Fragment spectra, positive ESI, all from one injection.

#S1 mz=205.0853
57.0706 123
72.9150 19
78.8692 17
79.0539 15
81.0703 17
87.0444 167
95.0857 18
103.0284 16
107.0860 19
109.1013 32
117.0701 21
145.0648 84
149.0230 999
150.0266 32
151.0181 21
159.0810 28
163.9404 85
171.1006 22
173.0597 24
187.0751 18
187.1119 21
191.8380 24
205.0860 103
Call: The ion is C12H13O3+. Estimated probability 1.00. Elutes at 491 s.
Annotated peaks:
  m/z 205.0860 C12H13O3+ precursor
  m/z 149.0230 C8H5O3+ (loss of C4H8)
  m/z 145.0648 C10H9O+ (loss of C2H4O2)
  m/z 87.0444 C4H7O2+ (loss of C8H6O)
  m/z 57.0706 C4H9+ (loss of C8H4O3)

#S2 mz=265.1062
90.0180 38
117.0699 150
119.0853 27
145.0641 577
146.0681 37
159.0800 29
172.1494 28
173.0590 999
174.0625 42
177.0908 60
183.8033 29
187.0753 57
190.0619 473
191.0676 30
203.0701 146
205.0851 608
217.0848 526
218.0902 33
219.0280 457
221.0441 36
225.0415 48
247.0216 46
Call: The ion is C14H17O5+. Estimated probability 1.00. Elutes at 492 s.
Annotated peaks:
  m/z 217.0848 C13H13O3+ (loss of CH4O2)
  m/z 205.0851 C12H13O3+ (loss of C2H4O2)
  m/z 203.0701 C12H11O3+ (loss of C2H6O2)
  m/z 190.0619 C11H10O3+•
  m/z 187.0753 C12H11O2+ (loss of C2H6O3)
  m/z 177.0908 C11H13O2+ (loss of C3H4O3)
  m/z 173.0590 C11H9O2+ (loss of C3H8O3)
  m/z 145.0641 C10H9O+ (loss of C4H8O4)
  m/z 117.0699 C9H9+ (loss of C5H8O5)

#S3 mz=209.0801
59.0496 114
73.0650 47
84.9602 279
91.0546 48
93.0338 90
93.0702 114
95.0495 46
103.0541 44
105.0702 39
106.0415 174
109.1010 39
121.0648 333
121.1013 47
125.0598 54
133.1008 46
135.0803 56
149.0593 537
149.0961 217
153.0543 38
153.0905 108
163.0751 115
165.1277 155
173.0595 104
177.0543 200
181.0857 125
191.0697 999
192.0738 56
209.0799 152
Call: The ion is C11H13O4+. Estimated probability 1.00. Elutes at 493 s.
Annotated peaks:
  m/z 209.0799 C11H13O4+ precursor
  m/z 191.0697 C11H11O3+ (loss of H2O)
  m/z 181.0857 C10H13O3+ (loss of CO)
  m/z 177.0543 C10H9O3+ (loss of CH4O)
  m/z 173.0595 C11H9O2+ (loss of 2 H2O)
  m/z 163.0751 C10H11O2+ (loss of CH2O2)
  m/z 153.0905 C9H13O2+ (loss of C2O2)
  m/z 149.0593 C9H9O2+ (loss of C2H4O2)
  m/z 135.0803 C9H11O+ (loss of C2H2O3)
  m/z 125.0598 C7H9O2+ (loss of C4H4O2)
  m/z 121.1013 C9H13+ (loss of C2O4)
  m/z 121.0648 C8H9O+ (loss of C3H4O3)
  m/z 106.0415 C7H6O+•
  m/z 103.0541 C8H7+ (loss of C3H6O4)
  m/z 95.0495 C6H7O+ (loss of C5H6O3)
  m/z 93.0702 C7H9+ (loss of C4H4O4)
  m/z 93.0338 C6H5O+ (loss of C5H8O3)
  m/z 91.0546 C7H7+ (loss of C4H6O4)
  m/z 73.0650 C4H9O+ (loss of C7H4O3)
  m/z 59.0496 C3H7O+ (loss of C8H6O3)

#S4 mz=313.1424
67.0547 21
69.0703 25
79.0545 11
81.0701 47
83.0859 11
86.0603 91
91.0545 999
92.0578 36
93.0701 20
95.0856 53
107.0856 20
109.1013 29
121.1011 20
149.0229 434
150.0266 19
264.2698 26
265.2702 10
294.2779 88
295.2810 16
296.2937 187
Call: [M+H]+ of C19H20O4: Benzyl butyl phthalate, CCCCOC(=O)c1ccccc1C(=O)OCc1ccccc1, or an isomer much like it. Estimated probability 0.93. Elutes at 500 s.
Annotated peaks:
  m/z 149.0229 C8H5O3+ (loss of C11H16O)
  m/z 95.0856 C7H11+
  m/z 91.0545 C7H7+
  m/z 81.0701 C6H9+
Ranked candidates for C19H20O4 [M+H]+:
  0.26 Benzyl butyl phthalate, CCCCOC(=O)c1ccccc1C(=O)OCc1ccccc1
  0.74 none of these

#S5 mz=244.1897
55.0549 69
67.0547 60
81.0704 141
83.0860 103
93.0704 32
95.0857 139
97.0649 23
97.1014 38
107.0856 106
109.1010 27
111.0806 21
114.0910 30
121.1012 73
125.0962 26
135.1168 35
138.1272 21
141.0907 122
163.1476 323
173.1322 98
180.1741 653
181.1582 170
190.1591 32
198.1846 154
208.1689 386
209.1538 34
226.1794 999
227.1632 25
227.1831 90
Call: C13H26NO3+; most likely C13H25NO3 as [M+H]+. No structure assigned. Class: Fatty Acyls. Estimated probability 0.98. Elutes at 506 s.
Annotated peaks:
  m/z 226.1794 C13H24NO2+ (loss of H2O)
  m/z 208.1689 C13H22NO+ (loss of 2 H2O)
  m/z 198.1846 C12H24NO+ (loss of CH2O2)
  m/z 181.1582 C12H21O+ (loss of CH5NO2)
  m/z 180.1741 C12H22N+ (loss of CH2O2 + H2O)
  m/z 173.1322 C13H17+ (loss of H9NO3)
  m/z 163.1476 C12H19+ (loss of CH7NO3)
  m/z 141.0907 C8H13O2+ (loss of C5H13NO)
  m/z 121.1012 C9H13+ (loss of C4H13NO3)
  m/z 107.0856 C8H11+ (loss of C5H15NO3)
  m/z 95.0857 C7H11+ (loss of C6H15NO3)
  m/z 83.0860 C6H11+ (loss of C7H15NO3)
  m/z 81.0704 C6H9+ (loss of C7H17NO3)
  m/z 67.0547 C5H7+ (loss of C8H19NO3)
  m/z 55.0549 C4H7+ (loss of C9H19NO3)
Ranked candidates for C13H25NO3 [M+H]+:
  0.21 13-amino-13-oxotridecanoic acid, NC(=O)CCCCCCCCCCCC(=O)O (in silico)
  0.79 none of these

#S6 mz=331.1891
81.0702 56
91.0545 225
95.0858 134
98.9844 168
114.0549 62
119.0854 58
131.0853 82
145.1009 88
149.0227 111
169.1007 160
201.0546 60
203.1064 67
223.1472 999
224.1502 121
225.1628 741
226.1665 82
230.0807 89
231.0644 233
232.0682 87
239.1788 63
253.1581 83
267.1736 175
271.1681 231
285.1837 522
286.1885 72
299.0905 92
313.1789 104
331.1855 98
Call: The ion is C20H27O4+. Estimated probability 1.00. Elutes at 506 s.
Annotated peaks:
  m/z 313.1789 C20H25O3+ (loss of H2O)
  m/z 285.1837 C19H25O2+ (loss of CH2O2)
  m/z 271.1681 C18H23O2+ (loss of C2H4O2)
  m/z 267.1736 C19H23O+ (loss of CH2O2 + H2O)
  m/z 253.1581 C18H21O+ (loss of C2H6O3)
  m/z 239.1788 C18H23+ (loss of C2H4O4)
  m/z 231.0644 C13H11O4+ (loss of C7H16)
  m/z 225.1628 C17H21+ (loss of C3H6O4)
  m/z 223.1472 C17H19+ (loss of C3H8O4)
  m/z 203.1064 C13H15O2+ (loss of C7H12O2)
  m/z 201.0546 C12H9O3+ (loss of C8H18O)
  m/z 169.1007 C13H13+ (loss of C7H14O4)
  m/z 149.0227 C8H5O3+ (loss of C12H22O)
  m/z 145.1009 C11H13+ (loss of C9H14O4)
  m/z 131.0853 C10H11+
  m/z 119.0854 C9H11+
  m/z 95.0858 C7H11+
  m/z 91.0545 C7H7+
  m/z 81.0702 C6H9+

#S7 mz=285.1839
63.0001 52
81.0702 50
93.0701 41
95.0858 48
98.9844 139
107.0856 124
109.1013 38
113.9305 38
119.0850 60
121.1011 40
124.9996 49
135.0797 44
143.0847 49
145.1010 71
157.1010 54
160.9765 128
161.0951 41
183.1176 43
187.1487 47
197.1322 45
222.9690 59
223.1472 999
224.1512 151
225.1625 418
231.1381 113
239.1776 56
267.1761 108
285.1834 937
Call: The ion is C19H25O2+. Estimated probability 0.99. Elutes at 507 s.
Annotated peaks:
  m/z 285.1834 C19H25O2+ precursor
  m/z 231.1381 C15H19O2+ (loss of C4H6)
  m/z 225.1625 C17H21+ (loss of C2H4O2)
  m/z 223.1472 C17H19+ (loss of C2H6O2)
  m/z 197.1322 C15H17+ (loss of C4H8O2)
  m/z 187.1487 C14H19+ (loss of C5H6O2)
  m/z 183.1176 C14H15+ (loss of C5H10O2)
  m/z 161.0951 C11H13O+ (loss of C8H12O)
  m/z 157.1010 C12H13+ (loss of C7H12O2)
  m/z 145.1010 C11H13+ (loss of C8H12O2)
  m/z 143.0847 C11H11+ (loss of C8H14O2)
  m/z 135.0797 C9H11O+ (loss of C10H14O)
  m/z 119.0850 C9H11+ (loss of C10H14O2)
  m/z 107.0856 C8H11+ (loss of C11H14O2)
  m/z 95.0858 C7H11+ (loss of C12H14O2)
  m/z 93.0701 C7H9+ (loss of C12H16O2)
  m/z 81.0702 C6H9+

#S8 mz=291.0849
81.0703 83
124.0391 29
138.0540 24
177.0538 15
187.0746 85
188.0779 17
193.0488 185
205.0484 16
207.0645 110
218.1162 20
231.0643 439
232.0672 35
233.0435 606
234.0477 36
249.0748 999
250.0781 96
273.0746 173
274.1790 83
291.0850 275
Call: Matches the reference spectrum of Fonsecin. Formula C15H14O6, ion [M+H]+, structure COc1cc(O)cc2cc3c(c(O)c12)C(=O)CC(C)(O)O3. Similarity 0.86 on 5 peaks. Elutes at 508 s.
Annotated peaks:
  m/z 291.0850 C15H15O6+ precursor
  m/z 273.0746 C15H13O5+ (loss of H2O)
  m/z 249.0748 C13H13O5+ (loss of C2H2O)
  m/z 233.0435 C12H9O5+ (loss of C3H6O)
  m/z 231.0643 C13H11O4+ (loss of C2H4O2)
  m/z 207.0645 C11H11O4+ (loss of C4H4O2)

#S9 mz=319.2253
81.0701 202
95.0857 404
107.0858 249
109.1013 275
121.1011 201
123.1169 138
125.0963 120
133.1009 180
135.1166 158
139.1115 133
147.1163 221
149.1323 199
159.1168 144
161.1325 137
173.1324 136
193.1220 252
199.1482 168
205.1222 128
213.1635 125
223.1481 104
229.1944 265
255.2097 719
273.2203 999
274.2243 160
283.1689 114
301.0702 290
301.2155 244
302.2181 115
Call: The ion is C20H31O3+. Estimated probability 1.00. Elutes at 512 s.
Annotated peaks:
  m/z 301.2155 C20H29O2+ (loss of H2O)
  m/z 273.2203 C19H29O+ (loss of CH2O2)
  m/z 255.2097 C19H27+ (loss of CH2O2 + H2O)
  m/z 229.1944 C17H25+ (loss of C3H6O3)
  m/z 223.1481 C17H19+ (loss of C3H12O3)
  m/z 213.1635 C16H21+ (loss of C4H10O3)
  m/z 205.1222 C13H17O2+ (loss of C7H14O)
  m/z 199.1482 C15H19+ (loss of C5H12O3)
  m/z 193.1220 C12H17O2+ (loss of C8H14O)
  m/z 173.1324 C13H17+ (loss of C7H14O3)
  m/z 161.1325 C12H17+ (loss of C8H14O3)
  m/z 159.1168 C12H15+ (loss of C8H16O3)
  m/z 149.1323 C11H17+ (loss of C9H14O3)
  m/z 147.1163 C11H15+ (loss of C9H16O3)
  m/z 139.1115 C9H15O+ (loss of C11H16O2)
  m/z 135.1166 C10H15+ (loss of C10H16O3)
  m/z 133.1009 C10H13+ (loss of C10H18O3)
  m/z 125.0963 C8H13O+ (loss of C12H18O2)
  m/z 123.1169 C9H15+ (loss of C11H16O3)
  m/z 121.1011 C9H13+ (loss of C11H18O3)
  m/z 109.1013 C8H13+
  m/z 107.0858 C8H11+
  m/z 95.0857 C7H11+
  m/z 81.0701 C6H9+

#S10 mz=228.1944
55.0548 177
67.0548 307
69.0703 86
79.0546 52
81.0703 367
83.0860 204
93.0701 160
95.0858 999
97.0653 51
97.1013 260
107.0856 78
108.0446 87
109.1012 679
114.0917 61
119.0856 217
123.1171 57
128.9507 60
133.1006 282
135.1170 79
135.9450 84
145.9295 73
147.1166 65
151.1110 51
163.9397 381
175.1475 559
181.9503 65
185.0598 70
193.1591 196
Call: The ion is C13H26NO2+. Class: Fatty Acyls. Estimated probability 1.00. Elutes at 516 s.
Annotated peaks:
  m/z 193.1591 C13H21O+ (loss of H2O + NH3)
  m/z 175.1475 C13H19+ (loss of 2 H2O + NH3)
  m/z 151.1110 C10H15O+ (loss of C3H11NO)
  m/z 147.1166 C11H15+ (loss of C2H11NO2)
  m/z 135.1170 C10H15+ (loss of C3H11NO2)
  m/z 133.1006 C10H13+ (loss of C3H13NO2)
  m/z 123.1171 C9H15+ (loss of C4H11NO2)
  m/z 119.0856 C9H11+ (loss of C4H15NO2)
  m/z 114.0917 C6H12NO+ (loss of C7H14O)
  m/z 109.1012 C8H13+ (loss of C5H13NO2)
  m/z 107.0856 C8H11+ (loss of C5H15NO2)
  m/z 97.1013 C7H13+ (loss of C6H13NO2)
  m/z 97.0653 C6H9O+ (loss of C7H17NO)
  m/z 95.0858 C7H11+ (loss of C6H15NO2)
  m/z 93.0701 C7H9+ (loss of C6H17NO2)
  m/z 83.0860 C6H11+ (loss of C7H15NO2)
  m/z 81.0703 C6H9+ (loss of C7H17NO2)
  m/z 79.0546 C6H7+ (loss of C7H19NO2)
  m/z 69.0703 C5H9+ (loss of C8H17NO2)
  m/z 67.0548 C5H7+ (loss of C8H19NO2)
  m/z 55.0548 C4H7+ (loss of C9H19NO2)

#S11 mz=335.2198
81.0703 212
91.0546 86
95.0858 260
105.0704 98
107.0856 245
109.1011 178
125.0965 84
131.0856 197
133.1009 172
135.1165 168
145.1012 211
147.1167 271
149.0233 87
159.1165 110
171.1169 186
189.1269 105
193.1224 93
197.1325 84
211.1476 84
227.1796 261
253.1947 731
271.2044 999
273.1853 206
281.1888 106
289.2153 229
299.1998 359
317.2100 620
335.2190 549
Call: The ion is C20H31O4+. Estimated probability 0.99. Elutes at 520 s.
Annotated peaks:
  m/z 335.2190 C20H31O4+ precursor
  m/z 317.2100 C20H29O3+ (loss of H2O)
  m/z 299.1998 C20H27O2+ (loss of 2 H2O)
  m/z 289.2153 C19H29O2+ (loss of CH2O2)
  m/z 281.1888 C20H25O+ (loss of 3 H2O)
  m/z 273.1853 C18H25O2+ (loss of C2H6O2)
  m/z 271.2044 C19H27O+ (loss of CH2O2 + H2O)
  m/z 253.1947 C19H25+ (loss of CH6O4)
  m/z 227.1796 C17H23+ (loss of C3H8O4)
  m/z 193.1224 C12H17O2+ (loss of C8H14O2)
  m/z 189.1269 C13H17O+ (loss of C7H14O3)
  m/z 171.1169 C13H15+ (loss of C7H16O4)
  m/z 159.1165 C12H15+ (loss of C8H16O4)
  m/z 149.0233 C8H5O3+ (loss of C12H26O)
  m/z 147.1167 C11H15+ (loss of C9H16O4)
  m/z 145.1012 C11H13+ (loss of C9H18O4)
  m/z 135.1165 C10H15+
  m/z 133.1009 C10H13+
  m/z 131.0856 C10H11+
  m/z 125.0965 C8H13O+
  m/z 109.1011 C8H13+
  m/z 107.0856 C8H11+
  m/z 105.0704 C8H9+
  m/z 95.0858 C7H11+
  m/z 91.0546 C7H7+
  m/z 81.0703 C6H9+

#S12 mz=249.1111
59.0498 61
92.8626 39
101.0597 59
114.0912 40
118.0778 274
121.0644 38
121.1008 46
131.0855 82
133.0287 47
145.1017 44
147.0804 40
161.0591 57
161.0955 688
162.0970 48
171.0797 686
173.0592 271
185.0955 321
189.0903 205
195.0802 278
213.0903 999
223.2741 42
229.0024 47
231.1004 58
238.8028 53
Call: C14H17O4+; most likely C14H16O4 as [M+H]+. No structure assigned. Class: Benzopyrans. Estimated probability 0.97. Elutes at 527 s.
Annotated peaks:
  m/z 231.1004 C14H15O3+ (loss of H2O)
  m/z 213.0903 C14H13O2+ (loss of 2 H2O)
  m/z 195.0802 C14H11O+ (loss of 3 H2O)
  m/z 189.0903 C12H13O2+ (loss of C2H4O2)
  m/z 185.0955 C13H13O+ (loss of CH2O2 + H2O)
  m/z 173.0592 C11H9O2+ (loss of C3H8O2)
  m/z 171.0797 C12H11O+ (loss of C2H6O3)
  m/z 161.0955 C11H13O+ (loss of C3H4O3)
  m/z 161.0591 C10H9O2+ (loss of C4H8O2)
  m/z 147.0804 C10H11O+ (loss of C4H6O3)
  m/z 145.1017 C11H13+ (loss of C3H4O4)
  m/z 133.0287 C8H5O2+ (loss of C6H12O2)
  m/z 131.0855 C10H11+ (loss of C4H6O4)
  m/z 121.1008 C9H13+ (loss of C5H4O4)
  m/z 118.0778 C9H10+•
  m/z 101.0597 C5H9O2+ (loss of C9H8O2)
  m/z 59.0498 C3H7O+ (loss of C11H10O3)
Ranked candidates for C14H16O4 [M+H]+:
  0.30 8-hydroxy-3-(4-oxopentyl)-3,4-dihydroisochromen-1-one, CC(=O)CCCC1Cc2cccc(O)c2C(=O)O1
  0.70 none of these

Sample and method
The study covers: Bacteria, Fungi
Acquired on: Q Exactive Plus
Study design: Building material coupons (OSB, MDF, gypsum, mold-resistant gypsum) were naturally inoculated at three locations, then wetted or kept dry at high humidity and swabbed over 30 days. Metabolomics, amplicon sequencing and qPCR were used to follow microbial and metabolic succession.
Setting: high humidity chamber (94% relative humidity)
Material: building material coupon swab
Dataset: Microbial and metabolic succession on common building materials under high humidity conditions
Keywords: metabolomics, built environment
